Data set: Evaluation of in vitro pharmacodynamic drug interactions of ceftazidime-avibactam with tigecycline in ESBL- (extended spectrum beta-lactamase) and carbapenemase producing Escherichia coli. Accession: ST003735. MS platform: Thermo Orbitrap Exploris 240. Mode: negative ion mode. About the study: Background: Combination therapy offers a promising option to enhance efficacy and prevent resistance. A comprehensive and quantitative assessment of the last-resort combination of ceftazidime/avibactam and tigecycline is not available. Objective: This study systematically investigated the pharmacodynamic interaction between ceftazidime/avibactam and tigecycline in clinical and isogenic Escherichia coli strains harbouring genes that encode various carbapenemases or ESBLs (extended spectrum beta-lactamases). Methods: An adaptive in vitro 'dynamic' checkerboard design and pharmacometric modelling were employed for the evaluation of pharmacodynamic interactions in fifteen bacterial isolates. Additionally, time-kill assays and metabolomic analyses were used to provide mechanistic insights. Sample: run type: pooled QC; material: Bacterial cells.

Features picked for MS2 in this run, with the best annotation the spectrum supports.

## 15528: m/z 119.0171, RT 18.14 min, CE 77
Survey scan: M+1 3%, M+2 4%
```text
54.026 38
59.967 65
60.975 125 <CHOS- (loss of C3H6O)>
76.970 501 <CHO2S- (loss of C3H6)>
101.007 65 <C4H5OS- (loss of H2O)>
119.017 1000 <C4H7O2S- precursor>
```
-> Best ion formula, uncertain: C4H7O2S-. Class: Sulfonyls.

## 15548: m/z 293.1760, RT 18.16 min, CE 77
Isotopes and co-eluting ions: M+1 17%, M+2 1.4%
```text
74.891 95
220.147 585 <C14H20O2-•>
221.155 1000 <C14H21O2- (loss of C3H4O2)>
236.106 613 <C13H16O4-•>
274.881 150
277.778 79
```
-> Precursor ion composition C17H25O4-; no structure assigned.

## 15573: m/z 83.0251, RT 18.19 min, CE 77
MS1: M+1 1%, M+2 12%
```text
41.015 364
41.999 73 <CNO- (loss of C2H3N)>
43.935 48
51.917 49
83.025 1000 <C3H3N2O- precursor>
```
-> Composition C3H3N2O-; not identified further.
Possible structures for C3H4N2O [M-H]- (probability): 1,3-Dihydroimidazol-2-one, O=c1[nH]cc[nH]1: 28% | 4H-1,3-oxazol-5-imine, N=C1CN=CO1: 5% | Cyanoacetamide, N#CCC(N)=O: 5% | other: 62%

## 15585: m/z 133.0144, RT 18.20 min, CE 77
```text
71.014 596 <C3H3O2- (loss of CH2O3)>
77.985 209
115.004 1000 <C4H3O4- (loss of H2O)>
133.014 476 <C4H5O5- precursor>
```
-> Composition C4H5O5-; not identified further.

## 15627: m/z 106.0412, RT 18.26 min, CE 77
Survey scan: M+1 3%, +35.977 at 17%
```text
41.015 843
64.020 90 <C4H2N- (loss of CH2N2)>
65.015 240 <C3HN2- (loss of C2H3N)>
106.041 1000 <C5H4N3- precursor>
```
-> C5H4N3-; most likely C5H5N3 as [M-H]-. No structure assigned.
Possible structures for C5H5N3 [M-H]- (probability): 5-ethynyl-1H-imidazol-2-amine, C#Cc1cnc(N)[nH]1: 10% | CC(CC#N)=NC#N (in silico): 4% | other: 86%

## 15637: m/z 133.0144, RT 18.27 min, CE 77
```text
55.954 243
71.014 471 <C3H3O2- (loss of CH2O3)>
115.004 1000 <C4H3O4- (loss of H2O)>
```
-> Composition C4H5O5-; not identified further.

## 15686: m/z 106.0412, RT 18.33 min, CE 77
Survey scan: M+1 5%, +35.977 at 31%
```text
41.015 594
56.997 64
64.019 91 <C4H2N- (loss of CH2N2)>
65.015 192 <C3HN2- (loss of C2H3N)>
83.934 78
106.041 1000 <C5H4N3- precursor>
```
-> C5H4N3-; most likely C5H5N3 as [M-H]-. No structure assigned.
Possible structures for C5H5N3 [M-H]- (probability): 5-ethynyl-1H-imidazol-2-amine, C#Cc1cnc(N)[nH]1: 10% | CC(CC#N)=NC#N (in silico): 4% | other: 86%

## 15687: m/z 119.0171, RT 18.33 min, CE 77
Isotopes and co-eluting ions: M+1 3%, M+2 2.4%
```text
49.077 47
55.967 44
59.967 76
60.975 227 <CHOS- (loss of C3H6O)>
76.970 688 <CHO2S- (loss of C3H6)>
94.981 58
101.007 82 <C4H5OS- (loss of H2O)>
119.017 1000 <C4H7O2S- precursor>
```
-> Best ion formula, uncertain: C4H7O2S-. Class: Sulfonyls.

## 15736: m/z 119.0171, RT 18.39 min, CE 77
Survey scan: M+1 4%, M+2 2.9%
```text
45.003 41
59.967 87
60.975 141 <CHOS- (loss of C3H6O)>
76.970 660 <CHO2S- (loss of C3H6)>
94.981 84
119.017 1000 <C4H7O2S- precursor>
```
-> Best ion formula, uncertain: C4H7O2S-. Class: Sulfonyls.

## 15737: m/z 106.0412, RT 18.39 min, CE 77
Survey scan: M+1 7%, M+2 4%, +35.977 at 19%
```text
41.015 852
64.019 67 <C4H2N- (loss of CH2N2)>
65.015 186 <C3HN2- (loss of C2H3N)>
99.988 44
106.041 1000 <C5H4N3- precursor>
```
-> C5H4N3-; most likely C5H5N3 as [M-H]-. No structure assigned.
Possible structures for C5H5N3 [M-H]- (probability): 5-ethynyl-1H-imidazol-2-amine, C#Cc1cnc(N)[nH]1: 10% | CC(CC#N)=NC#N (in silico): 4% | other: 86%

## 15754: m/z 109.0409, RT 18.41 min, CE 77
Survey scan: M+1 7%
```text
41.999 249 <CNO- (loss of C4H5N)>
51.934 218
67.030 1000 <C3H3N2- (loss of C2H2O)>
82.030 251 <C4H4NO- (loss of HCN)>
109.041 967 <C5H5N2O- precursor>
```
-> C5H5N2O-; most likely C5H6N2O as [M-H]-. No structure assigned.
Possible structures for C5H6N2O [M-H]- (probability): N-(1-cyanoethenyl)acetamide, C=C(C#N)NC(C)=O: 8% | 1-(1H-pyrazol-4-yl)ethanone, CC(=O)c1cn[nH]c1: 8% | other: 84%

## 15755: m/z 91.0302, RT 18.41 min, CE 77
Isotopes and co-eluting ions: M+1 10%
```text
43.046 156
50.004 276 <C3N- (loss of C2H3N)>
64.019 239 <C4H2N- (loss of HCN)>
91.030 1000 <C5H3N2- precursor>
```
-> C5H3N2-; most likely C5H4N2 as [M-H]-. No structure assigned.
Possible structures for C5H4N2 [M-H]- (probability): Pyrrole-2-carbonitrile, N#Cc1ccc[nH]1: 43% | 1H-pyrrole-3-carbonitrile, N#Cc1cc[nH]c1: 5% | 5-azabicyclo[2.1.0]pent-1-ene-2-carbonitrile, N#CC1=C2NC2C1: 3% | other: 49%

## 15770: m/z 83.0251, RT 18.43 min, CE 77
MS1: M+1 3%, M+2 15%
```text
40.019 112 <C2H2N- (loss of HNCO)>
41.014 311
68.001 96 <C2N2O-•>
83.025 1000 <C3H3N2O- precursor>
```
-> C3H3N2O-; most likely C3H4N2O as [M-H]-. No structure assigned.
Possible structures for C3H4N2O [M-H]- (probability): N-cyanoacetamide, CC(=O)NC#N: 30% | other: 70%

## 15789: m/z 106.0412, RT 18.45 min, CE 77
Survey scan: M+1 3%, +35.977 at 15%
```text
41.015 670
44.912 45
64.019 114 <C4H2N- (loss of CH2N2)>
65.015 183 <C3HN2- (loss of C2H3N)>
106.041 1000 <C5H4N3- precursor>
```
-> C5H4N3-; most likely C5H5N3 as [M-H]-. No structure assigned.
Possible structures for C5H5N3 [M-H]- (probability): 5-ethynyl-1H-imidazol-2-amine, C#Cc1cnc(N)[nH]1: 10% | CC(CC#N)=NC#N (in silico): 4% | other: 86%

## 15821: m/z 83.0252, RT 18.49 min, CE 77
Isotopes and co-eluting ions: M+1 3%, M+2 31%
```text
40.007 79
40.019 81 <C2H2N- (loss of HNCO)>
41.015 271
41.998 68 <CNO- (loss of C2H3N)>
68.002 66 <C2N2O-•>
72.970 45
83.025 1000 <C3H3N2O- precursor>
```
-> Composition C3H3N2O-; not identified further.

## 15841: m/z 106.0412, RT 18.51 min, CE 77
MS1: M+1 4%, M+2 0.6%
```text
41.015 762
64.019 151 <C4H2N- (loss of CH2N2)>
65.015 154 <C3HN2- (loss of C2H3N)>
106.041 1000 <C5H4N3- precursor>
```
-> C5H4N3-; most likely C5H5N3 as [M-H]-. No structure assigned.
Possible structures for C5H5N3 [M-H]- (probability): 5-ethynyl-1H-imidazol-2-amine, C#Cc1cnc(N)[nH]1: 10% | CC(CC#N)=NC#N (in silico): 4% | other: 86%

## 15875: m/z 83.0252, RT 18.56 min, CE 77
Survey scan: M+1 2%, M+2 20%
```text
40.007 91
40.019 103 <C2H2N- (loss of HNCO)>
41.015 418
41.999 75 <CNO- (loss of C2H3N)>
68.002 81 <C2N2O-•>
83.025 1000 <C3H3N2O- precursor>
```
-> C3H3N2O-; most likely C3H4N2O as [M-H]-. No structure assigned.
Possible structures for C3H4N2O [M-H]- (probability): N-cyanoacetamide, CC(=O)NC#N: 31% | other: 69%

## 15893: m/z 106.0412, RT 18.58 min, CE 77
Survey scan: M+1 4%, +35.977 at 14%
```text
41.015 924
46.936 17
64.007 29
64.019 127 <C4H2N- (loss of CH2N2)>
65.015 184 <C3HN2- (loss of C2H3N)>
106.041 1000 <C5H4N3- precursor>
```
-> C5H4N3-; most likely C5H5N3 as [M-H]-. No structure assigned.
Possible structures for C5H5N3 [M-H]- (probability): 5-ethynyl-1H-imidazol-2-amine, C#Cc1cnc(N)[nH]1: 10% | CC(CC#N)=NC#N (in silico): 4% | other: 86%

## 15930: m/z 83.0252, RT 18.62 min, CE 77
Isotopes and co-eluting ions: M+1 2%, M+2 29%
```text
41.015 408
41.999 94 <CNO- (loss of C2H3N)>
63.091 62
83.025 1000 <C3H3N2O- precursor>
```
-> Composition C3H3N2O-; not identified further.
Possible structures for C3H4N2O [M-H]- (probability): 1,3-Dihydroimidazol-2-one, O=c1[nH]cc[nH]1: 28% | 4H-1,3-oxazol-5-imine, N=C1CN=CO1: 5% | Cyanoacetamide, N#CCC(N)=O: 5% | other: 62%

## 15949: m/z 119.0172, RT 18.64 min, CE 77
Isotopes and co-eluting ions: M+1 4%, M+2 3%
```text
40.946 44
59.968 102
60.975 179 <CHOS- (loss of C3H6O)>
63.926 44
66.932 44
76.970 696 <CHO2S- (loss of C3H6)>
101.007 68 <C4H5OS- (loss of H2O)>
119.017 1000 <C4H7O2S- precursor>
```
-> Best ion formula, uncertain: C4H7O2S-.
